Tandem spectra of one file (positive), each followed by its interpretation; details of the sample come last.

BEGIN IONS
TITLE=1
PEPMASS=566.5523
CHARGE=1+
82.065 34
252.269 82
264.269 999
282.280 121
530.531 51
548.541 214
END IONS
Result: Level 3: Cer 18:1;O2/18:0 | C36H71NO3 | [M+H]+. Observed at 8.5 min. Collision energy 35.

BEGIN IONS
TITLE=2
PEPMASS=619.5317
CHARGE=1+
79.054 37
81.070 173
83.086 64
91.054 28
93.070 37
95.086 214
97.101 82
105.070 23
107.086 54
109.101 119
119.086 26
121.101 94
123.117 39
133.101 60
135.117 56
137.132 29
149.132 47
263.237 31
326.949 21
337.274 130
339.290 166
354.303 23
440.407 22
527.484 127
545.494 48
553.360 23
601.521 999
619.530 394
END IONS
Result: Main product ions: 601.521 C39H69O4+, 339.290 C21H39O3+, 95.086 C7H11+, 81.070 C6H9+. Composition C39H71O5+; not identified further. (p = 0.96). Observed at 8.5 min. Collision energy 35.

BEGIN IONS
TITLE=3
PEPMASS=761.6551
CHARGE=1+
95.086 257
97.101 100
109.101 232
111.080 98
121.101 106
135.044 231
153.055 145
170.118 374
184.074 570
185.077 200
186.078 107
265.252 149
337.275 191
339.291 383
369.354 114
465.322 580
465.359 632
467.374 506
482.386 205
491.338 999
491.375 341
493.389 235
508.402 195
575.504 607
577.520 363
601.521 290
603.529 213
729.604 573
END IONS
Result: [M+H]+ of SM 38:0;O2, C43H89N2O6P (rule-based lipid annotation). Observed at 8.6 min. Collision energy 35.

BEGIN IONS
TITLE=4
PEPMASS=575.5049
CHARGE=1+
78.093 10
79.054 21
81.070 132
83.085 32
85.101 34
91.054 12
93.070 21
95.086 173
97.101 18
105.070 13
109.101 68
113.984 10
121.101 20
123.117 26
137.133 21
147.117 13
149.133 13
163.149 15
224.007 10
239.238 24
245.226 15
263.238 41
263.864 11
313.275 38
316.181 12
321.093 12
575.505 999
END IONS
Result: Composition C37H67O4+; not identified further. Class: Glycerolipids. (p = 0.99). Observed at 8.6 min. Collision energy 35.

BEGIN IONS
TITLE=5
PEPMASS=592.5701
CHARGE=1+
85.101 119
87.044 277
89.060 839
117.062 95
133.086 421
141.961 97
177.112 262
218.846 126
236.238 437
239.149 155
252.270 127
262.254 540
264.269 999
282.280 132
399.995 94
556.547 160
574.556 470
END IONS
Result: Level 3: Cer 38:2;O2 | C38H73NO3 | [M+H]+. Observed at 8.6 min. Collision energy 35.

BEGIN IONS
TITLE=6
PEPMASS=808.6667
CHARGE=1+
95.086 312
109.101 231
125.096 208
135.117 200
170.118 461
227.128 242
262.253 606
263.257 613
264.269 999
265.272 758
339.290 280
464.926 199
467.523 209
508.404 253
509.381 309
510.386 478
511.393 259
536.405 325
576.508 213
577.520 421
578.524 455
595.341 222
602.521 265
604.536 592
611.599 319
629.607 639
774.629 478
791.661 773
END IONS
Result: Peaks explained: 629.607 C39H81O5+, 611.599 C39H79O4+, 577.520 C37H69O4+, 264.269 C18H34N+, 262.253 C18H32N+, 170.118 C9H16NO2+. [M+H]+ of HexCer 42:3;O2, C48H89NO8 (rule-based lipid annotation). Observed at 8.6 min. Collision energy 35.

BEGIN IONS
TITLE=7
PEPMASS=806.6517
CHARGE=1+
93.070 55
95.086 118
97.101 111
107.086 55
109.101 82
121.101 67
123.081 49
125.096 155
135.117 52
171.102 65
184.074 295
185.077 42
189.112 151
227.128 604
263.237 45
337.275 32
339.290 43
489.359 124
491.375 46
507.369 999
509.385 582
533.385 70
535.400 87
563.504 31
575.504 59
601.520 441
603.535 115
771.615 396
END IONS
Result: Fragments: 507.369 C30H51O6+, 227.128 C12H19O4+. Tentative composition C48H88NO8+. Observed at 8.6 min. Collision energy 35.

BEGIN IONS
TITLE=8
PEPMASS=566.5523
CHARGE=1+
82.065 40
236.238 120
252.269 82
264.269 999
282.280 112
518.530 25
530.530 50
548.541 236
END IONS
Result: Assigned ions: 548.541 C36H70NO2+, 530.530 C36H68NO+, 282.280 C18H36NO+, 264.269 C18H34N+, 252.269 C17H34N+, 236.238 C16H30N+. ceramide; Cer 18:1;O2/18:0; C36H71NO3; [M+H]+. Double-bond positions are not determined. Observed at 8.6 min. Collision energy 35.

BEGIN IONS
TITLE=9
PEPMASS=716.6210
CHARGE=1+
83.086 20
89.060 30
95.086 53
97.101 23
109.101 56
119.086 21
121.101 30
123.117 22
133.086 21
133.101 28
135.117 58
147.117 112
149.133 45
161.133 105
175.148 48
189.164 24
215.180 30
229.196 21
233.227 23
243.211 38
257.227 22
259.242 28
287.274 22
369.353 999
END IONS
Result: Formula C45H78O5 ([M+NH4]+), rings plus double bonds: 7. No structure assigned. Observed at 8.6 min. Collision energy 35.

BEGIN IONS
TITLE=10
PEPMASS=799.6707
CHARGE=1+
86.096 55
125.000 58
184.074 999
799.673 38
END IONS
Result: Lipid SM 41:2;O2 (C46H91N2O6P, [M+H]+); chains and positions are not fixed. (p = 0.97). Observed at 8.7 min. Collision energy 35.

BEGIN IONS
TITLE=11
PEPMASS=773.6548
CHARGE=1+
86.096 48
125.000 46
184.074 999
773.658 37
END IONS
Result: C44H90N2O6P+; most likely C44H89N2O6P as [M+H]+. No structure assigned. Class: Sphingolipids. (p = 0.94). Observed at 8.7 min. Collision energy 35.

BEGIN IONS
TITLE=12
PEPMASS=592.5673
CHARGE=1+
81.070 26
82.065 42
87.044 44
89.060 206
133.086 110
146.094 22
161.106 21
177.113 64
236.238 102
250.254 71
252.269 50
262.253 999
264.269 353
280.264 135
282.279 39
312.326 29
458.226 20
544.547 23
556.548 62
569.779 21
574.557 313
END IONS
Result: Cer 38:2;O2, C38H73NO3, [M+H]+; ceramide by its class-specific fragments. Only the total of carbons and double bonds is known. Observed at 8.7 min. Collision energy 35.

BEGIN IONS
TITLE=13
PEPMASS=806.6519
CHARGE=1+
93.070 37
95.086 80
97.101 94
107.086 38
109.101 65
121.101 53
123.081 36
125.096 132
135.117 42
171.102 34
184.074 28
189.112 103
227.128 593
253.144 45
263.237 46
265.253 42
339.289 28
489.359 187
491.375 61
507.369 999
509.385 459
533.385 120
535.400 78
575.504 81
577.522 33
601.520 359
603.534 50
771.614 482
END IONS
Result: Tentative composition C48H88NO8+. Observed at 8.7 min. Collision energy 35.

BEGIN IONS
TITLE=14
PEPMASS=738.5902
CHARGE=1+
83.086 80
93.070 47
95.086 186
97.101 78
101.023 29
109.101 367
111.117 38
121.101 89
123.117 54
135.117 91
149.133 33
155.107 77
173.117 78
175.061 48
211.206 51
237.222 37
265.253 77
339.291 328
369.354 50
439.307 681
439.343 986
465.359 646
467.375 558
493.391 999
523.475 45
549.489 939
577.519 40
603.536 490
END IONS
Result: Tentative composition C43H80NO8+. Observed at 8.8 min. Collision energy 35.

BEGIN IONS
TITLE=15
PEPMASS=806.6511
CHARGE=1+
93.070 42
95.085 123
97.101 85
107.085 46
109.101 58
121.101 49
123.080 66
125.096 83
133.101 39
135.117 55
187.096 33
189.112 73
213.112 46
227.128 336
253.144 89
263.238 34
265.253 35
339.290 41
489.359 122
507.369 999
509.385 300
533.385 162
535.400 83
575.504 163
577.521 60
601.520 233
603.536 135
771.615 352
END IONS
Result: Tentative composition C48H88NO8+. Observed at 8.8 min. Collision energy 35.

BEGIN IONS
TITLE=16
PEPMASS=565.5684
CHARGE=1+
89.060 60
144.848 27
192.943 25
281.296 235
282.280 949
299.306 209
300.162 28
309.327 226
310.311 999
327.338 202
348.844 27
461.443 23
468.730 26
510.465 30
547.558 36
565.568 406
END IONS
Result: Composition C36H73N2O2+; not identified further. (p = 1.00). Observed at 8.8 min. Collision energy 35.

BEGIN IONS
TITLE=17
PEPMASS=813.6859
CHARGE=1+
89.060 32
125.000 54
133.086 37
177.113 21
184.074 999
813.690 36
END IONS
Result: Peaks explained: 184.074 C5H15NO4P+, 125.000 C2H6O4P+. C47H94N2O6P+; most likely C47H93N2O6P as [M+H]+. No structure assigned. Class: Sphingolipids. (p = 0.91). Observed at 8.8 min. Collision energy 35.

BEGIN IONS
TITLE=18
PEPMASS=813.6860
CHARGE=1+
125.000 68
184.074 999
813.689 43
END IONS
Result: Peaks explained: 184.074 C5H15NO4P+, 125.000 C2H6O4P+. C47H94N2O6P+; most likely C47H93N2O6P as [M+H]+. No structure assigned. (p = 0.96). Observed at 8.9 min. Collision energy 35.

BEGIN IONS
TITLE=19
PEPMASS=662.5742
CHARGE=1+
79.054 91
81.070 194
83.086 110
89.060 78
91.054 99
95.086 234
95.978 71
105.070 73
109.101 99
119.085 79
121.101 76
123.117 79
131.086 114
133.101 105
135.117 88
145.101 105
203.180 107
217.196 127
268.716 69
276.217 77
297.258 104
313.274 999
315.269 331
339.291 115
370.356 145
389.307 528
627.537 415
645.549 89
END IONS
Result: Fragments: 627.537 C41H71O4+, 315.269 C22H35O+, 313.274 C19H37O3+, 217.196 C16H25+, 95.086 C7H11+, 81.070 C6H9+. Fragments are those of a diacylglycerol. Mass fits DG 16:0_22:4, C41H72O5, as [M+NH4]+. Chain lengths come from the fragments; sn-positions and double-bond positions are open. Observed at 8.9 min. Collision energy 35.

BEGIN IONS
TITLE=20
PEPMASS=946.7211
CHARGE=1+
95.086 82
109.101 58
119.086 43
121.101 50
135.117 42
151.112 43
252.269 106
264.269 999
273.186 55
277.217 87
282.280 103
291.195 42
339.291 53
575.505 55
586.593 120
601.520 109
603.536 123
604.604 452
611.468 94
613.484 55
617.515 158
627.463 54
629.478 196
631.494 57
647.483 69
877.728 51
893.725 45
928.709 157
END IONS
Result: C52H100NO13+; most likely C52H99NO13 as [M+H]+. No structure assigned. (p = 0.92). Observed at 8.9 min. Collision energy 35.

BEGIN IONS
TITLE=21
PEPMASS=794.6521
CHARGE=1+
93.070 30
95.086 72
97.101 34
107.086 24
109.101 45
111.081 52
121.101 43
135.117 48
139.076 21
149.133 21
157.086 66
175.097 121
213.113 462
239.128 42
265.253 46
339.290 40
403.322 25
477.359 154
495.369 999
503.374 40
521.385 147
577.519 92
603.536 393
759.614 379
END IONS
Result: Assigned ions: 603.536 C39H71O4+, 495.369 C29H51O6+, 213.113 C11H17O4+. C47H88NO8+; most likely C47H84O8 as [M+NH4]+. No structure assigned. Class: Glycerolipids. (p = 0.99). Observed at 9.0 min. Collision energy 35.

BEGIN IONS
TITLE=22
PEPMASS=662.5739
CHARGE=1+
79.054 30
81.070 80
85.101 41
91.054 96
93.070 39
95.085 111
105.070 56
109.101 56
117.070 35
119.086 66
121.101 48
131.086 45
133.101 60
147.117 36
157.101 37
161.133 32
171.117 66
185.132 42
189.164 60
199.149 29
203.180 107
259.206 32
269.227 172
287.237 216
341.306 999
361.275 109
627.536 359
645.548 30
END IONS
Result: Fragment formulas: 627.536 C41H71O4+, 341.306 C21H41O3+. Head-group and chain ions give diacylglycerol: DG 18:0_20:4, C41H72O5, [M+NH4]+. Observed at 9.1 min. Collision energy 35.

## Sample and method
Organism: Homo sapiens
MS platform: Obitrap ID-X Tribrid
Sample metadata: time: 2-10 days (fresh, pre-placement); material: tibial bone; decomposition stage: Fresh; clinical group: deceased body donor; method: reversed-phase C18, positive ESI, lipidomics
Dataset: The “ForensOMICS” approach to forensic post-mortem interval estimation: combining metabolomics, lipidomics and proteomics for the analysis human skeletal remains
